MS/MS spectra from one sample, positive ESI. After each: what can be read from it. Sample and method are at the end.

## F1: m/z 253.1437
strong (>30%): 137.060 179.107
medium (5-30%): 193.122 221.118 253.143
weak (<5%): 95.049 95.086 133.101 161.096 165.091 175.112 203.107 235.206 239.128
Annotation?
Ion C14H21O4+, likely [M+H]+ of C14H20O4; structure open. It comes off at 9.5 min.
Assigned peaks: m/z 95.049 C6H7O+ (loss of C8H14O3) | m/z 137.060 C8H9O2+ (loss of C6H12O2) | m/z 179.107 C11H15O2+ (loss of C3H6O2) | m/z 193.122 C12H17O2+ (loss of C2H4O2) | m/z 221.118 C13H17O3+ (loss of CH4O) | m/z 253.143 C14H21O4+ (precursor)

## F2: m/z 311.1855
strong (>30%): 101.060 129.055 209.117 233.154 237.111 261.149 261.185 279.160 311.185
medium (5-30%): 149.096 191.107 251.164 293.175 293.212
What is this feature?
The ion is C17H27O5+. It comes off at 9.5 min.
Assigned peaks: m/z 101.060 C5H9O2+ | m/z 129.055 C6H9O3+ (loss of C11H18O2) | m/z 149.096 C10H13O+ (loss of C7H14O4) | m/z 191.107 C12H15O2+ (loss of C5H12O3) | m/z 209.117 C12H17O3+ (loss of C5H10O2) | m/z 233.154 C15H21O2+ (loss of C2H6O3) | m/z 251.164 C15H23O3+ (loss of C2H4O2) | m/z 261.149 C16H21O3+ (loss of CH6O2) | m/z 279.160 C16H23O4+ (loss of CH4O) | m/z 293.175 C17H25O4+ (loss of H2O) | m/z 311.185 C17H27O5+ (precursor)

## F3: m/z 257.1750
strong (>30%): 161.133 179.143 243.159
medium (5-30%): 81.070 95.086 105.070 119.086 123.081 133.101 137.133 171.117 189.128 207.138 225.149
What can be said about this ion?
The ion is C14H25O4+. It comes off at 9.5 min.
Assigned peaks: m/z 81.070 C6H9+ (loss of C8H16O4) | m/z 95.086 C7H11+ (loss of C7H14O4) | m/z 105.070 C8H9+ (loss of C6H16O4) | m/z 119.086 C9H11+ (loss of C5H14O4) | m/z 123.081 C8H11O+ (loss of C6H14O3) | m/z 133.101 C10H13+ (loss of C4H12O4) | m/z 137.133 C10H17+ (loss of C4H8O4) | m/z 161.133 C12H17+ (loss of C2H8O4) | m/z 171.117 C13H15+ (loss of CH10O4) | m/z 179.143 C12H19O+ (loss of C2H6O3) | m/z 189.128 C13H17O+ (loss of CH8O3) | m/z 207.138 C13H19O2+ (loss of CH6O2) | m/z 225.149 C13H21O3+ (loss of CH4O) | m/z 243.159 C13H23O4+ (loss of CH2)

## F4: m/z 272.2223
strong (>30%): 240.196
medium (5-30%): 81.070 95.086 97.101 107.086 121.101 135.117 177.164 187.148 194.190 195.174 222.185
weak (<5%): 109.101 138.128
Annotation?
The ion is C15H30NO3+. It comes off at 9.5 min.
Assigned peaks: m/z 81.070 C6H9+ (loss of C9H21NO3) | m/z 95.086 C7H11+ (loss of C8H19NO3) | m/z 97.101 C7H13+ (loss of C8H17NO3) | m/z 107.086 C8H11+ (loss of C7H19NO3) | m/z 109.101 C8H13+ (loss of C7H17NO3) | m/z 121.101 C9H13+ (loss of C6H17NO3) | m/z 135.117 C10H15+ (loss of C5H15NO3) | m/z 138.128 C9H16N+ (loss of C6H14O3) | m/z 177.164 C13H21+ (loss of C2H9NO3) | m/z 187.148 C14H19+ (loss of CH11NO3) | m/z 194.190 C13H24N+ (loss of C2H6O3) | m/z 195.174 C13H23O+ (loss of C2H7NO2) | m/z 222.185 C14H24NO+ (loss of CH6O2) | m/z 240.196 C14H26NO2+ (loss of CH4O)

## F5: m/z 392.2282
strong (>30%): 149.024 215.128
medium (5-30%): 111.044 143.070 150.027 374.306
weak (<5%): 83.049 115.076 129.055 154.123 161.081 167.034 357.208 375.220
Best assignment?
Ion C18H34NO8+, likely [M+NH4]+ of C18H30O8; structure open. It comes off at 9.5 min.
Assigned peaks: m/z 111.044 C6H7O2+ | m/z 115.076 C6H11O2+ | m/z 129.055 C6H9O3+ | m/z 143.070 C7H11O3+ | m/z 149.024 C8H5O3+ | m/z 215.128 C11H19O4+ (loss of C7H15NO4)

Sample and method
Source given for the study: Ocean Environmental Samples
MS platform: Q Exactive
Study design: Environmental ocean samples from a plumes and blooms study were profiled by untargeted LC-MS on a Q Exactive. Domoic acid and related standards are included as reference compounds.
Sample: method: Q Exactive LC-MS
Dataset: 220420 PlumesBlooms EnvMetabOrbi
Tags: Ocean
